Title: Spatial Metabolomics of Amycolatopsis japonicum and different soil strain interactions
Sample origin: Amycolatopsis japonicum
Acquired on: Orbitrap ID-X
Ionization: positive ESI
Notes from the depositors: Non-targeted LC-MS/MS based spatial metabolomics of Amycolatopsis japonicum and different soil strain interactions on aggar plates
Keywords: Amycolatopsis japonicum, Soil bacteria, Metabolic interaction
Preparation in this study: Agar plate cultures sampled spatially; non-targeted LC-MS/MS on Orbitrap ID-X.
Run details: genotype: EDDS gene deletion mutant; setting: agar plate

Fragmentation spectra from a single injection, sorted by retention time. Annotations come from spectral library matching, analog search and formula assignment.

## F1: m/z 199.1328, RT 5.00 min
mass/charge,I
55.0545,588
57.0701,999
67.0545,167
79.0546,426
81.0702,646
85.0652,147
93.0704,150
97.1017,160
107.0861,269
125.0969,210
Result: Ion formula C11H19O3+; adduct and structure open. Estimated probability 0.99.
Fragment ions: 55.0545 = C4H7+; 57.0701 = C4H9+; 67.0545 = C5H7+; 79.0546 = C6H7+; 81.0702 = C6H9+; 85.0652 = C5H9O+; 93.0704 = C7H9+; 97.1017 = C7H13+; 107.0861 = C8H11+ loss of C3H8O3; 125.0969 = C8H13O+ loss of C3H6O2

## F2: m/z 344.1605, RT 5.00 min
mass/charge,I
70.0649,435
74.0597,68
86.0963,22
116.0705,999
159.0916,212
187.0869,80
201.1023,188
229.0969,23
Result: C18H22N3O4+; most likely C18H21N3O4 as [M+H]+. No structure assigned. Estimated probability 1.00.
Ranked candidates for C18H21N3O4 [M+H]+: CC(=O)NC(Cc1c[nH]c2ccccc12)C(=O)N1CCCC1C(=O)O (in silico), p=0.22; other, p=0.78
Fragment ions: 70.0649 = C4H8N+; 74.0597 = C3H8NO+; 116.0705 = C5H10NO2+; 159.0916 = C10H11N2+; 187.0869 = C11H11N2O+; 201.1023 = C12H13N2O+

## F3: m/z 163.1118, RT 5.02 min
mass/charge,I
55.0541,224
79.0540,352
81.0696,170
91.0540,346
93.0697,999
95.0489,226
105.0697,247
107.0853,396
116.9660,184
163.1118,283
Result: Ion formula C11H15O+; adduct and structure open. Estimated probability 0.99.
Fragment ions: 55.0541 = C4H7+; 79.0540 = C6H7+ loss of C5H8O; 81.0696 = C6H9+ loss of C5H6O; 91.0540 = C7H7+ loss of C4H8O; 93.0697 = C7H9+ loss of C4H6O; 95.0489 = C6H7O+ loss of C5H8; 105.0697 = C8H9+ loss of C3H6O; 107.0853 = C8H11+ loss of C3H4O; 163.1118 = C11H15O+ (precursor)

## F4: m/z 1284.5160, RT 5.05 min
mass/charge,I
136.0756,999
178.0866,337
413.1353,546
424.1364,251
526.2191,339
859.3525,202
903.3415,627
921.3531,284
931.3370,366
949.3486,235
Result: No confident match or formula.

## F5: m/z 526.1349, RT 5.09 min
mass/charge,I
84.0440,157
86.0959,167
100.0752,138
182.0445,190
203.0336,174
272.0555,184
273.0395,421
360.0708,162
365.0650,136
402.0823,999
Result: C26H24NO11+; most likely C26H23NO11 as [M+H]+. No structure assigned. Estimated probability 0.95.
Fragment ions: 84.0440 = C4H6NO+; 86.0959 = C5H12N+; 100.0752 = C5H10NO+; 182.0445 = C8H8NO4+; 203.0336 = C11H7O4+; 272.0555 = C14H10NO5+; 273.0395 = C14H9O6+; 360.0708 = C17H14NO8+; 365.0650 = C20H13O7+; 402.0823 = C19H16NO9+

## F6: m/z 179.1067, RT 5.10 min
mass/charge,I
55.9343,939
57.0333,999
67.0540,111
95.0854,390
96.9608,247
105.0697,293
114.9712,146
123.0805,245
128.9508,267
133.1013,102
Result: Ion formula C11H15O2+; adduct and structure open. Estimated probability 0.99.
Fragment ions: 57.0333 = C3H5O+; 67.0540 = C5H7+; 95.0854 = C7H11+ loss of C4H4O2; 105.0697 = C8H9+ loss of C3H6O2; 123.0805 = C8H11O+ loss of C3H4O; 133.1013 = C10H13+ loss of CH2O2

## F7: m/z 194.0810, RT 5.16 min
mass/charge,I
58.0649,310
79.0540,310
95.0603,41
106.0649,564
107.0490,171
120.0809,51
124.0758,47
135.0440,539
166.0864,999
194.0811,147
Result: C10H12NO3+; most likely C10H11NO3 as [M+H]+. No structure assigned. Likely class: Carboxylic acids and derivatives. Estimated probability 0.95.
Ranked candidates for C10H11NO3 [M+H]+: N-acetyl-alpha-phenylglycine, CC(=O)NC(C(=O)O)c1ccccc1, p=0.50; other, p=0.50
Fragment ions: 58.0649 = C3H8N+; 79.0540 = C6H7+; 106.0649 = C7H8N+ loss of C3H4O3; 107.0490 = C7H7O+ loss of C3H5NO2; 120.0809 = C8H10N+ loss of C2H2O3; 124.0758 = C7H10NO+ loss of C3H2O2; 135.0440 = C8H7O2+ loss of C2H5NO; 166.0864 = C9H12NO2+ loss of CO; 194.0811 = C10H12NO3+ (precursor)

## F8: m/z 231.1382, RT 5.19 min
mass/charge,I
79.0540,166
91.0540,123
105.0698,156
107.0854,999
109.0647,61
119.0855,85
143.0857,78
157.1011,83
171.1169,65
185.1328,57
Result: Ion formula C15H19O2+; adduct and structure open. Estimated probability 1.00.
Fragment ions: 79.0540 = C6H7+; 91.0540 = C7H7+; 105.0698 = C8H9+; 107.0854 = C8H11+; 109.0647 = C7H9O+; 119.0855 = C9H11+; 143.0857 = C11H11+ loss of C4H8O2; 157.1011 = C12H13+ loss of C3H6O2; 171.1169 = C13H15+ loss of C2H4O2; 185.1328 = C14H17+ loss of CH2O2

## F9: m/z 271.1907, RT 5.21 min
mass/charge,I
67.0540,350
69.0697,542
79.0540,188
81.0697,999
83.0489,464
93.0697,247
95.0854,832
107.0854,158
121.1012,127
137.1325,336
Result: C15H27O4+; most likely C15H26O4 as [M+H]+. No structure assigned. Estimated probability 0.97.
Fragment ions: 67.0540 = C5H7+; 69.0697 = C5H9+; 79.0540 = C6H7+; 81.0697 = C6H9+; 83.0489 = C5H7O+; 93.0697 = C7H9+; 95.0854 = C7H11+; 107.0854 = C8H11+; 121.1012 = C9H13+; 137.1325 = C10H17+

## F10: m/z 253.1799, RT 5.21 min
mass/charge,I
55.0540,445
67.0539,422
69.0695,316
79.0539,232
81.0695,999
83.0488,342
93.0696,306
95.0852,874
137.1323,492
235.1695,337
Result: Ion formula C15H25O3+; adduct and structure open. Estimated probability 1.00.
Fragment ions: 55.0540 = C4H7+; 67.0539 = C5H7+; 69.0695 = C5H9+; 79.0539 = C6H7+; 81.0695 = C6H9+; 83.0488 = C5H7O+; 93.0696 = C7H9+; 95.0852 = C7H11+; 137.1323 = C10H17+; 235.1695 = C15H23O2+ loss of H2O

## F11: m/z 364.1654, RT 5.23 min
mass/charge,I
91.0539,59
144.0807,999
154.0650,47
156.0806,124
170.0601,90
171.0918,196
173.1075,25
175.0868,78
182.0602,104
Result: C21H22N3O3+; most likely C21H21N3O3 as [M+H]+. No structure assigned. Estimated probability 1.00.
Ranked candidates for C21H21N3O3 [M+H]+: O=C(O)C(Cc1ccccc1)NC(=O)C1Cc2c([nH]c3ccccc23)CN1 (in silico), p=0.15; O=C(O)C(Cc1ccccc1)NC(=O)N1CCc2c([nH]c3ccccc23)C1, p=0.04; other, p=0.81
Fragment ions: 91.0539 = C7H7+; 144.0807 = C10H10N+; 154.0650 = C11H8N+; 156.0806 = C11H10N+; 170.0601 = C11H8NO+; 171.0918 = C11H11N2+; 175.0868 = C10H11N2O+; 182.0602 = C12H8NO+

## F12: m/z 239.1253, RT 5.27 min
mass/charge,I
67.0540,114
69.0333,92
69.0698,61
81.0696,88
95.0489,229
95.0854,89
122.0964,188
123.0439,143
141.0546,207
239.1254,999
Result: C11H20NaO4+; most likely C11H20O4 as [M+Na]+. No structure assigned. Estimated probability 0.96.
Ranked candidates for C11H20O4 [M+Na]+: Dimethyl azelate, COC(=O)CCCCCCCC(=O)OC, p=0.07; 10-Methoxy-10-oxodecanoic acid, COC(=O)CCCCCCCCC(=O)O, p=0.07; other, p=0.86
Fragment ions: 67.0540 = C5H7+; 69.0333 = C4H5O+; 69.0698 = C5H9+; 81.0696 = C6H9+; 95.0489 = C6H7O+; 95.0854 = C7H11+; 123.0439 = C7H7O2+; 141.0546 = C7H9O3+ loss of C4H11NaO; 239.1254 = C11H20NaO4+ (precursor)

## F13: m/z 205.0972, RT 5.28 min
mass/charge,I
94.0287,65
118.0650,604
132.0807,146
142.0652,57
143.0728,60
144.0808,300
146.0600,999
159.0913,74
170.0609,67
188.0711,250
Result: [M+H]+, C11H12N2O2, NC(Cc1c[nH]c2ccccc12)C(=O)O, Tryptophan [level 2].
Fragment ions: 118.0650 = C8H8N+ loss of C3H5NO2; 132.0807 = C9H10N+ loss of C2H3NO2; 142.0652 = C10H8N+ loss of CH5NO2; 144.0808 = C10H10N+ loss of CH3NO2; 146.0600 = C9H8NO+ loss of C2H5NO; 159.0913 = C10H11N2+ tryptophan immonium; 170.0609 = C11H8NO+ loss of H2O + NH3; 188.0711 = C11H10NO2+ loss of NH3

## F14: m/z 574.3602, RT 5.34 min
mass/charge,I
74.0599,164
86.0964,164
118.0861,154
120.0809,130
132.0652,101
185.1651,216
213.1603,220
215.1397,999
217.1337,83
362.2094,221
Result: C30H48N5O6+; most likely C30H47N5O6 as [M+H]+. No structure assigned. Estimated probability 0.96.
Fragment ions: 74.0599 = C3H8NO+; 86.0964 = C5H12N+; 118.0861 = C5H12NO2+; 120.0809 = C8H10N+; 132.0652 = C5H10NO3+; 185.1651 = C10H21N2O+; 213.1603 = C11H21N2O2+; 215.1397 = C10H19N2O3+; 217.1337 = C13H17N2O+; 362.2094 = C21H30O5+•

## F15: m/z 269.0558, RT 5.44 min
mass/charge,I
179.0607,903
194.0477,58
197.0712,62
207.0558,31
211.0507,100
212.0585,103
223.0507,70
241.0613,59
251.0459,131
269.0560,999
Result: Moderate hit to Phenazine-1,6-dicarboxylic acid, O=C(O)c1cccc2nc3c(C(=O)O)cccc3nc12; C14H8N2O4 as [M+H]+. The formula is firmer than the structure.
Fragment ions: 179.0607 = C12H7N2+ loss of C2H2O4; 197.0712 = C12H9N2O+ loss of C2O3; 211.0507 = C12H7N2O2+ loss of C2H2O2; 212.0585 = C12H8N2O2+•; 223.0507 = C13H7N2O2+ loss of CH2O2; 241.0613 = C13H9N2O3+ loss of CO; 269.0560 = C14H9N2O4+ (precursor)

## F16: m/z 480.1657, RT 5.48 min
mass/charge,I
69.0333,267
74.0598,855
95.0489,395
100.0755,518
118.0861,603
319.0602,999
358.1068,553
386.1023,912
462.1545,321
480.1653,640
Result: Ion formula C26H26NO8+; adduct and structure open. Estimated probability 1.00.
Fragment ions: 69.0333 = C4H5O+; 74.0598 = C3H8NO+; 95.0489 = C6H7O+; 100.0755 = C5H10NO+; 118.0861 = C5H12NO2+; 319.0602 = C19H11O5+; 358.1068 = C22H16NO4+; 386.1023 = C23H16NO5+ loss of C3H10O3; 462.1545 = C26H24NO7+ loss of H2O; 480.1653 = C26H26NO8+ (precursor)

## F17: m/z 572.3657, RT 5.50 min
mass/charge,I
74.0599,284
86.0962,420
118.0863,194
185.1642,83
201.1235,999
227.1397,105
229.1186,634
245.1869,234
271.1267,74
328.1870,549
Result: C27H50N5O8+; most likely C27H49N5O8 as [M+H]+. No structure assigned. Estimated probability 0.94.
Fragment ions: 74.0599 = C3H8NO+; 86.0962 = C5H12N+; 118.0863 = C5H12NO2+; 185.1642 = C10H21N2O+; 201.1235 = C9H17N2O3+; 227.1397 = C11H19N2O3+; 229.1186 = C10H17N2O4+; 245.1869 = C12H25N2O3+; 328.1870 = C15H26N3O5+

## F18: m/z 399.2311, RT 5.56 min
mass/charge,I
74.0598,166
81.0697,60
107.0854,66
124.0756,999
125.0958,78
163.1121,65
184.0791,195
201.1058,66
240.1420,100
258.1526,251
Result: Best ion formula, uncertain: C20H35N2O4S+. Estimated probability 0.51.
Fragment ions: 74.0598 = C3H8NO+; 81.0697 = C6H9+; 107.0854 = C8H11+; 124.0756 = C7H10NO+; 125.0958 = C8H13O+; 163.1121 = C11H15O+; 184.0791 = C9H14NOS+; 201.1058 = C9H17N2OS+; 240.1420 = C13H22NOS+; 258.1526 = C13H24NO2S+

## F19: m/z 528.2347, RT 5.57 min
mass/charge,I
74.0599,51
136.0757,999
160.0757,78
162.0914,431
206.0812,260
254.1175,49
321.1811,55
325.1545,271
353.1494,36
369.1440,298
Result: C27H34N3O8+; most likely C27H33N3O8 as [M+H]+. No structure assigned. Estimated probability 0.90.
Fragment ions: 74.0599 = C3H8NO+; 136.0757 = C8H10NO+; 160.0757 = C10H10NO+; 162.0914 = C10H12NO+; 206.0812 = C11H12NO3+; 254.1175 = C16H16NO2+; 321.1811 = C17H25N2O4+; 325.1545 = C19H21N2O3+; 369.1440 = C20H21N2O5+

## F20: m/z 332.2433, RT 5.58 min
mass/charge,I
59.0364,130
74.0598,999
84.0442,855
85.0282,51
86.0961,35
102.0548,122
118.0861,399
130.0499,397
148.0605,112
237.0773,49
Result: Best ion formula, uncertain: C17H34NO5+. Estimated probability 0.64.
Fragment ions: 74.0598 = C3H8NO+; 84.0442 = C4H6NO+; 85.0282 = C4H5O2+; 102.0548 = C4H8NO2+; 118.0861 = C5H12NO2+; 130.0499 = C5H8NO3+; 148.0605 = C5H10NO4+

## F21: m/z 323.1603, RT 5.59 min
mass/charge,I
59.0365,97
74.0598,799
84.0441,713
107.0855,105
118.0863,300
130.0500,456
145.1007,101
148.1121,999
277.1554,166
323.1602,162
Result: C16H23N2O5+; most likely C16H22N2O5 as [M+H]+. No structure assigned. Estimated probability 0.96.
Fragment ions: 74.0598 = C3H8NO+; 84.0441 = C4H6NO+; 107.0855 = C8H11+; 118.0863 = C5H12NO2+; 130.0500 = C5H8NO3+; 145.1007 = C11H13+; 148.1121 = C10H14N+; 277.1554 = C15H21N2O3+ loss of CH2O2; 323.1602 = C16H23N2O5+ (precursor)

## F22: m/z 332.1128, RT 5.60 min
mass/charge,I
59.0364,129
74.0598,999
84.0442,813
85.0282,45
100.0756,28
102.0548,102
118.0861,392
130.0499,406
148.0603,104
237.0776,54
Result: Formula only (level 4): C17H17NO6, [M+H]+.
Fragment ions: 74.0598 = C3H8NO+; 84.0442 = C4H6NO+; 85.0282 = C4H5O2+; 102.0548 = C4H8NO2+; 118.0861 = C5H12NO2+; 130.0499 = C5H8NO3+; 148.0603 = C5H10NO4+

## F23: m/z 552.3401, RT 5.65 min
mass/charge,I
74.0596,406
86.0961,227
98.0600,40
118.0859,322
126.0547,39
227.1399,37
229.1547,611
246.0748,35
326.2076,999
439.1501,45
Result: Ion formula C27H46N5O7+; adduct and structure open. Likely class: Polypeptides. Estimated probability 0.95.
Fragment ions: 74.0596 = C3H8NO+; 86.0961 = C5H12N+; 118.0859 = C5H12NO2+; 229.1547 = C11H21N2O3+; 326.2076 = C16H28N3O4+

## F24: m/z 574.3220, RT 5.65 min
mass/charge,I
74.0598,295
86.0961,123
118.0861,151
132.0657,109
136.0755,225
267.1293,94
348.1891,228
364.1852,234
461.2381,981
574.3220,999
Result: Ion formula C27H45N5NaO7+; adduct and structure open. Likely class: Polypeptides. This ion alone may not settle the call. Estimated probability 0.93.
Fragment ions: 74.0598 = C3H8NO+; 86.0961 = C5H12N+; 118.0861 = C5H12NO2+; 132.0657 = C5H10NO3+; 136.0755 = C8H10NO+; 267.1293 = C8H19N4O6+; 348.1891 = C16H27N3NaO4+; 574.3220 = C27H45N5NaO7+ (precursor)

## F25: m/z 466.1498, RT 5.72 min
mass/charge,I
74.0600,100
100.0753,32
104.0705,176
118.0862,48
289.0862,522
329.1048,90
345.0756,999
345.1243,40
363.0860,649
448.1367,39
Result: Best ion formula, uncertain: C25H24NO8+. Estimated probability 0.68.
Fragment ions: 74.0600 = C3H8NO+; 104.0705 = C4H10NO2+; 118.0862 = C5H12NO2+; 289.0862 = C19H13O3+; 345.0756 = C21H13O5+; 363.0860 = C21H15O6+

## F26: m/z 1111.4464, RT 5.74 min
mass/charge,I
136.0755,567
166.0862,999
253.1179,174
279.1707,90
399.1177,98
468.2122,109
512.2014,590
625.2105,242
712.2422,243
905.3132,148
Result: Not annotated.

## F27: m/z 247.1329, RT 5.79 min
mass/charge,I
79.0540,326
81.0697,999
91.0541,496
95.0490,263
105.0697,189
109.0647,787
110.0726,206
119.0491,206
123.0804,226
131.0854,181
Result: C15H19O3+; most likely C15H18O3 as [M+H]+. No structure assigned. Estimated probability 0.95.
Fragment ions: 79.0540 = C6H7+; 81.0697 = C6H9+; 91.0541 = C7H7+; 95.0490 = C6H7O+; 105.0697 = C8H9+; 109.0647 = C7H9O+; 119.0491 = C8H7O+; 123.0804 = C8H11O+; 131.0854 = C10H11+

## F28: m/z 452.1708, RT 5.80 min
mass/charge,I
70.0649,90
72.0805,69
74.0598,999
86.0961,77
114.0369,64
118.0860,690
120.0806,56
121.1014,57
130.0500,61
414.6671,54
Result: Best formula C25H25NO7 as [M+H]+; not identified further.
Fragment ions: 70.0649 = C4H8N+; 72.0805 = C4H10N+; 74.0598 = C3H8NO+; 86.0961 = C5H12N+; 118.0860 = C5H12NO2+; 120.0806 = C8H10N+; 121.1014 = C9H13+; 130.0500 = C5H8NO3+

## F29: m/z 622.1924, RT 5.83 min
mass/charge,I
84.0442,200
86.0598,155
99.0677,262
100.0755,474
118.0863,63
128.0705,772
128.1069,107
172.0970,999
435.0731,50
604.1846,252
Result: Formula only (level 4): C30H27F3N7O3P, [M+H]+.

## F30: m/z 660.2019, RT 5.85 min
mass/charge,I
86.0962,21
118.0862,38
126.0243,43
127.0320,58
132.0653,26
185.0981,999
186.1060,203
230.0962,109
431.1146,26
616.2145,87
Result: Unknown.

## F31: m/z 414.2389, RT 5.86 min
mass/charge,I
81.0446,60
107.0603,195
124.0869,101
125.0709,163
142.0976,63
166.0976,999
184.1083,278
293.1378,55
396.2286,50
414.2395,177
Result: Best ion formula, uncertain: C23H32N3O4+. Estimated probability 0.61.
Fragment ions: 81.0446 = C4H5N2+; 107.0603 = C6H7N2+; 124.0869 = C6H10N3+; 125.0709 = C6H9N2O+; 142.0976 = C6H12N3O+; 166.0976 = C8H12N3O+; 184.1083 = C8H14N3O2+; 396.2286 = C23H30N3O3+ loss of H2O; 414.2395 = C23H32N3O4+ (precursor)

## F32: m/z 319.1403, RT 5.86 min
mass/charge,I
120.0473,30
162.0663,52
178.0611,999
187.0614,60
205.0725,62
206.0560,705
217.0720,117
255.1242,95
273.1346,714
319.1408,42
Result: C15H19N4O4+; most likely C15H18N4O4 as [M+H]+. No structure assigned. Estimated probability 0.94.
Ranked candidates for C15H18N4O4 [M+H]+: CCC(C)C(NC(=O)c1ccc2nc(C)[nH]c(=O)c2n1)C(=O)O (in silico), p=0.15; other, p=0.85
Fragment ions: 162.0663 = C8H8N3O+; 178.0611 = C8H8N3O2+; 187.0614 = C9H7N4O+; 205.0725 = C9H9N4O2+; 206.0560 = C9H8N3O3+; 217.0720 = C10H9N4O2+; 255.1242 = C14H15N4O+ loss of CH2O2 + H2O; 273.1346 = C14H17N4O2+ loss of CH2O2; 319.1408 = C15H19N4O4+ (precursor)

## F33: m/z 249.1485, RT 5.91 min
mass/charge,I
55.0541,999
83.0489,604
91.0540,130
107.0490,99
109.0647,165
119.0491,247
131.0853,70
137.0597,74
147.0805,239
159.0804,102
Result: Ion formula C15H21O3+; adduct and structure open. Estimated probability 1.00.
Fragment ions: 55.0541 = C4H7+; 83.0489 = C5H7O+; 91.0540 = C7H7+; 107.0490 = C7H7O+; 109.0647 = C7H9O+; 119.0491 = C8H7O+; 131.0853 = C10H11+; 137.0597 = C8H9O2+; 147.0805 = C10H11O+; 159.0804 = C11H11O+ loss of C4H10O2

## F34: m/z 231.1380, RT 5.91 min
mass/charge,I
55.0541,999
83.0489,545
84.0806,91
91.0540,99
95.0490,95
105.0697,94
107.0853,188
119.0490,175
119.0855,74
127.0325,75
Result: Ion formula C15H19O2+; adduct and structure open. Estimated probability 1.00.
Fragment ions: 55.0541 = C4H7+; 83.0489 = C5H7O+; 91.0540 = C7H7+; 95.0490 = C6H7O+; 105.0697 = C8H9+; 107.0853 = C8H11+; 119.0490 = C8H7O+; 119.0855 = C9H11+

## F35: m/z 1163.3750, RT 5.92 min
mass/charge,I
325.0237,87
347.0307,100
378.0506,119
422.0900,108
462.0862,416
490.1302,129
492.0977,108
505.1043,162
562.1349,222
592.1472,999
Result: No annotation.

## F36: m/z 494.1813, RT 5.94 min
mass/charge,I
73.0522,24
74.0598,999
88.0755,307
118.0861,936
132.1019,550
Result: Precursor ion composition C27H28NO8+; no structure assigned.
Fragment ions: 74.0598 = C3H8NO+; 88.0755 = C4H10NO+; 118.0861 = C5H12NO2+; 132.1019 = C6H14NO2+

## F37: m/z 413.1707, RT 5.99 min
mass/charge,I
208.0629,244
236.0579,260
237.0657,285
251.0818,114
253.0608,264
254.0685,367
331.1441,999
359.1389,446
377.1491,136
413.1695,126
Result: C22H25N2O6+; most likely C22H24N2O6 as [M+H]+. No structure assigned. Estimated probability 1.00.
Fragment ions: 208.0629 = C13H8N2O+•; 236.0579 = C14H8N2O2+•; 237.0657 = C14H9N2O2+; 251.0818 = C15H11N2O2+; 253.0608 = C14H9N2O3+; 254.0685 = C14H10N2O3+•; 331.1441 = C21H19N2O2+ loss of CH6O4; 359.1389 = C22H19N2O3+ loss of 3 H2O; 377.1491 = C22H21N2O4+ loss of 2 H2O; 413.1695 = C22H25N2O6+ (precursor)

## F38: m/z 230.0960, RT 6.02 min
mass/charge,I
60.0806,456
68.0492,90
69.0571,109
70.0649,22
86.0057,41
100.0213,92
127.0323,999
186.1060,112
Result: Ergothioneine, C9H15N3O2S, [M+H]+, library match (level 2). SMILES C[N+](C)(C)C(Cc1c[nH]c(=S)[nH]1)C(=O)[O-].
Fragment ions: 60.0806 = C3H10N+ protonated trimethylamine; 68.0492 = C4H6N+; 86.0057 = C3H4NS+; 100.0213 = C4H6NS+; 127.0323 = C5H7N2S+; 186.1060 = C8H16N3S+ loss of CO2
